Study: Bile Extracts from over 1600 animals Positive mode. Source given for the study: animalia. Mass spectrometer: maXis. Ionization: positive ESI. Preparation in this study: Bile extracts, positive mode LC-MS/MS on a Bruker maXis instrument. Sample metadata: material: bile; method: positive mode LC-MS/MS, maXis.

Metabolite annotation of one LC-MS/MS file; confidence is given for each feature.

{"title": 1, "prec_mz": 399.3242, "charge_state": "1+", "rt_s": 341, "data": [[145.102, 24, "C11H13+"], [147.118, 28], [159.117, 21, "C12H15+"], [171.117, 23, "C13H15+"], [173.134, 23, "C13H17+"], [185.133, 21, "C14H17+"], [215.180, 19, "C16H23+"], [227.179, 27, "C17H23+"], [253.195, 100, "C19H25+"], [254.200, 33], [255.210, 58, "C19H27+"], [271.206, 23, "C19H27O+"], [309.257, 24], [381.313, 32, "C27H41O+"]]}
ID: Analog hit: Anhydroscymnol | CC(CCC1OCC1CO)C1CCC2C3C(O)CC4CC(O)CCC4(C)C3CC(O)C12C | [M+H-2H2O]+ | delta -15.9949 | -O. That gives C27H43O2+. The scaffold is a hypothesis.

{"title": 2, "prec_mz": 403.3187, "charge_state": "1+", "rt_s": 345, "data": [[145.103, 26], [159.117, 28, "C12H15+"], [185.134, 26], [187.149, 27, "C14H19+"], [201.165, 27, "C15H21+"], [213.165, 30, "C16H21+"], [239.178, 24], [241.194, 45, "C18H25+"], [251.180, 27], [253.193, 36], [255.209, 29, "C19H27+"], [349.287, 100, "C26H37+"], [350.291, 26], [367.297, 81, "C26H39O+"]]}
ID: The ion is C26H43O3+.

{"title": 3, "prec_mz": 315.1946, "charge_state": "1+", "rt_s": 349, "data": [[145.066, 6], [147.080, 8, "C10H11O+"], [147.118, 4, "C11H15+"], [157.063, 6, "C11H9O+"], [171.081, 6, "C12H11O+"], [187.112, 100, "C13H15O+"], [188.115, 14], [199.111, 12, "C14H15O+"], [209.134, 6], [213.129, 16, "C15H17O+"], [227.145, 7, "C16H19O+"], [228.149, 4], [315.195, 6, "C20H27O3+ precursor"]]}
ID: 1,4a-dimethyl-9-oxo-7-propan-2-yl-3,4,10,10a-tetrahydro-2H-phenanthrene-1-carboxylic acid, C20H26O3, [M+H]+, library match (level 2). SMILES CC(C)c1ccc2c(c1)C(=O)CC1C(C)(C(=O)O)CCCC21C. (Lipids and lipid-like molecules / Prenol lipids)

{"title": 4, "prec_mz": 1023.6260, "charge_state": "1+", "rt_s": 356, "data": [[407.326, 54, "C27H44NaO+"], [408.330, 14], [425.336, 42, "C27H46NaO2+"], [426.343, 13], [443.349, 11], [448.349, 5], [465.302, 18], [466.308, 6], [505.295, 100], [506.298, 29], [507.297, 10], [523.304, 20], [524.304, 4], [545.289, 5]]}
ID: Ion C54H96NaO12S2+, likely [2M+Na]+ of C27H48O6S; structure open. Class: Steroids and steroid derivatives. Another ion of the same compound would help confirm this.

{"title": 5, "prec_mz": 417.3350, "charge_state": "1+", "rt_s": 363, "data": [[109.103, 27], [127.112, 28, "C8H15O+"], [147.119, 26], [159.119, 34], [201.165, 31, "C15H21+"], [213.165, 37, "C16H21+"], [225.165, 26, "C17H21+"], [227.177, 31, "C17H23+"], [253.195, 40], [255.213, 53, "C19H27+"], [281.229, 42], [309.254, 31], [363.303, 100, "C27H39+"], [381.313, 50, "C27H41O+"]]}
ID: The ion is C27H45O3+. Class: Steroids and steroid derivatives.

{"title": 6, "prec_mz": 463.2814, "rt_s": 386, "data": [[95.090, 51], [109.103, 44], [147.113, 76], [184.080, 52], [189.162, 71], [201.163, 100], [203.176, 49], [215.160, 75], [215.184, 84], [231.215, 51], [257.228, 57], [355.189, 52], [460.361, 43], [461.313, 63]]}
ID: No confident match or formula.

{"title": 7, "prec_mz": 369.3134, "charge_state": "1+", "rt_s": 407, "data": [[145.103, 28], [147.118, 16], [159.117, 24, "C12H15+"], [173.133, 20, "C13H17+"], [185.133, 18, "C14H17+"], [199.149, 26, "C15H19+"], [213.166, 30], [227.180, 35, "C17H23+"], [239.180, 38, "C18H23+"], [241.195, 16, "C18H25+"], [254.205, 38], [255.207, 28], [351.302, 100, "C26H39+"], [352.308, 33]]}
ID: Ion C26H41O+, likely [M+H-2H2O]+ of C26H44O3; structure open. Class: Steroids and steroid derivatives.
Ranked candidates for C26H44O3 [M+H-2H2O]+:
C=C(C)CCC(C)C1CCC2C3C(O)CC4CC(O)CCC4(C)C3CC(O)C12C: 0.20
C=CCCCC(C)C1CCC2C3C(O)CC4CC(O)CCC4(C)C3CC(O)C12C (in silico): 0.11
other: 0.69

{"title": 8, "prec_mz": 650.4186, "charge_state": "1+", "rt_s": 451, "data": [[161.137, 5], [177.114, 6], [184.073, 100, "C5H15NO4P+"], [185.074, 11], [253.201, 6], [314.161, 5], [340.288, 5], [362.206, 5, "C17H33NO5P+"], [399.184, 5], [613.389, 6], [647.351, 12], [647.408, 9], [647.457, 21], [650.419, 22, "C36H61NO7P+ precursor"]]}
ID: ether phosphatidylcholine; PC O-28:7; C36H60NO7P; [M+H]+.

{"title": 9, "prec_mz": 413.3748, "charge_state": "1+", "rt_s": 462, "data": [[131.088, 27], [133.103, 42], [147.116, 63, "C11H15+"], [149.135, 28], [159.117, 100, "C12H15+"], [161.136, 30], [173.133, 50, "C13H17+"], [175.151, 44], [199.150, 37], [201.163, 42, "C15H21+"], [213.162, 67, "C16H21+"], [215.180, 41, "C16H23+"], [241.198, 28], [395.369, 81, "C29H47+"]]}
ID: The ion is C29H49O+. Class: Steroids and steroid derivatives.

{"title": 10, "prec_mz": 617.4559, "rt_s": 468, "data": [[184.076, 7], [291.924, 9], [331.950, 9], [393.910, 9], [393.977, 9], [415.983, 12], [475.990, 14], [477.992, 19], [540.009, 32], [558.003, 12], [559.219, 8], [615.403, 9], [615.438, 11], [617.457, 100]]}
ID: Unassigned.

{"title": 11, "prec_mz": 675.6730, "charge_state": "1+", "rt_s": 496, "data": [[111.120, 8], [114.090, 8, "C6H12NO+"], [128.107, 6, "C7H14NO+"], [135.118, 6, "C10H15+"], [142.123, 6, "C8H16NO+"], [149.135, 10], [163.151, 6], [177.165, 5], [184.073, 9], [303.302, 23], [321.312, 32, "C22H41O+"], [322.317, 9], [338.339, 100, "C22H44NO+"], [339.344, 23]]}
ID: The ion is C44H87N2O2+. Class: Fatty Acyls.
